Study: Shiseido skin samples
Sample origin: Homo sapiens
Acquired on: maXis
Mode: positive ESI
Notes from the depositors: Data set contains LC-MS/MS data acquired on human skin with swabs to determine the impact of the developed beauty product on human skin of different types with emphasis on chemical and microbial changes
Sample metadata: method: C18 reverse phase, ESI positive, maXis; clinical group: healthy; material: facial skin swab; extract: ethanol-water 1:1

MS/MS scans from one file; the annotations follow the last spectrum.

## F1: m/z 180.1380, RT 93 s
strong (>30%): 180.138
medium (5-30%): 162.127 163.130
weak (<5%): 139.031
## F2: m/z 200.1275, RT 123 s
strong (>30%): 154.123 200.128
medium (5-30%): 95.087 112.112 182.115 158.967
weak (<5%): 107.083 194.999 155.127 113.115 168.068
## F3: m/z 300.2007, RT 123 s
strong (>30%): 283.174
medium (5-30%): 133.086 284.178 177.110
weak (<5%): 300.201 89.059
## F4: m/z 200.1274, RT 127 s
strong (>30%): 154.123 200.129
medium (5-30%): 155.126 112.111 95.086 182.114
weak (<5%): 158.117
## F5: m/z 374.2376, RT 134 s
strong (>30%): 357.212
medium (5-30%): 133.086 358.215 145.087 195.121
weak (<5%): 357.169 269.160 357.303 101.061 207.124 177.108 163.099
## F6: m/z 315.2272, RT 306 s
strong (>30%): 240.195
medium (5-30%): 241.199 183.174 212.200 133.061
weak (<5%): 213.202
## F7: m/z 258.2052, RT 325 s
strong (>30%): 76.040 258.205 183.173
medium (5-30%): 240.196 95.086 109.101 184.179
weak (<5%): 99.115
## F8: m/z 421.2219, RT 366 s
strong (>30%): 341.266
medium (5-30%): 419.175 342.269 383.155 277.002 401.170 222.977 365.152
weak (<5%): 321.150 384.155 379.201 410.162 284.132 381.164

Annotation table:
F1 (180.1380): The ion is C11H18NO+. Confidence 1.00.
Peak assignments: 162.127 = C11H16N+; 180.138 = precursor
F2 (200.1275): Likely formula C10H17NO3 ([M+H]+, ion C10H18NO3+). Likely class: Carboxylic acids and derivatives. Confidence 0.97.
Peak assignments: 95.087 = C7H11+; 112.112 = C7H14N+; 154.123 = C9H16NO+; 200.128 = precursor
Possible structures for C10H17NO3 [M+H]+ (probability): 0.27 4-(acetamidomethyl)cyclohexane-1-carboxylic acid, CC(=O)NCC1CCC(C(=O)O)CC1; 0.07 1-acetamido-4-methylcyclohexane-1-carboxylic acid, CC(=O)NC1(C(=O)O)CCC(C)CC1; 0.06 2-acetamido-2-cyclohexylacetic acid, CC(=O)NC(C(=O)O)C1CCCCC1; 0.60 none of these
F3 (300.2007): [M+NH4]+ of C12H26O7: Hexaethylene glycol, OCCOCCOCCOCCOCCOCCO. Likely class: Organooxygen compounds. Confidence 0.96.
Peak assignments: 133.086 = C6H13O3+; 283.174 = C12H27O7+; 300.201 = precursor
Possible structures for C12H26O7 [M+NH4]+ (probability): 0.96 Hexaethylene glycol, OCCOCCOCCOCCOCCOCCO; 0.04 none of these
F4 (200.1274): Likely formula C10H17NO3 ([M+H]+, ion C10H18NO3+). Confidence 0.98.
Peak assignments: 95.086 = C7H11+; 112.111 = C7H14N+; 154.123 = C9H16NO+; 200.129 = precursor
Possible structures for C10H17NO3 [M+H]+ (probability): 0.27 4-(acetamidomethyl)cyclohexane-1-carboxylic acid, CC(=O)NCC1CCC(C(=O)O)CC1; 0.07 1-acetamido-4-methylcyclohexane-1-carboxylic acid, CC(=O)NC1(C(=O)O)CCC(C)CC1; 0.06 2-acetamido-2-cyclohexylacetic acid, CC(=O)NC(C(=O)O)C1CCCCC1; 0.60 none of these
F5 (374.2376): Likely formula C15H32O9 ([M+NH4]+, ion C15H36NO9+). Confidence 0.95.
Peak assignments: 133.086 = C6H13O3+; 145.087 = C7H13O3+; 195.121 = C8H19O5+; 357.212 = C15H33O9+
Possible structures for C15H32O9 [M+NH4]+ (probability): 0.06 OCCOCCOCCOCCOCC(O)COCCOCCO (in silico); 0.05 1,3-bis[2-[2-(2-hydroxyethoxy)ethoxy]ethoxy]propan-2-ol, OCCOCCOCCOCC(O)COCCOCCOCCO; 0.03 OCCOCCOCCOCCOCCOCC(O)COCCO (in silico); 0.86 none of these
F6 (315.2272): Likely formula C16H30N2O4 ([M+H]+, ion C16H31N2O4+).
Peak assignments: 133.061 = C4H9N2O3+; 183.174 = C12H23O+; 212.200 = C13H26NO+; 240.195 = C14H26NO2+
Possible structures for C16H30N2O4 [M+H]+ (probability): 0.44 2-[[2-(dodecanoylamino)acetyl]amino]acetic acid, CCCCCCCCCCCC(=O)NCC(=O)NCC(=O)O; 0.56 none of these
F7 (258.2052): Tentative: N-Lauroylglycine (C14H27NO3, [M+H]+), CCCCCCCCCCCC(=O)NCC(=O)O, or a close isomer. Branching and double-bond position are not determined by this spectrum.
Peak assignments: 76.040 = C2H6NO2+; 95.086 = C7H11+; 109.101 = C8H13+; 183.173 = C12H23O+; 258.205 = precursor
F8 (421.2219): Likely formula C18H38O7S ([M+Na]+, ion C18H38NaO7S+). Confidence 0.93.
Peak assignments: 341.266 = C18H38NaO4+
Possible structures for C18H38O7S [M+Na]+ (probability): 0.51 2-[2-(2-dodecoxyethoxy)ethoxy]ethyl hydrogen sulfate, CCCCCCCCCCCCOCCOCCOCCOS(=O)(=O)O; 0.49 none of these
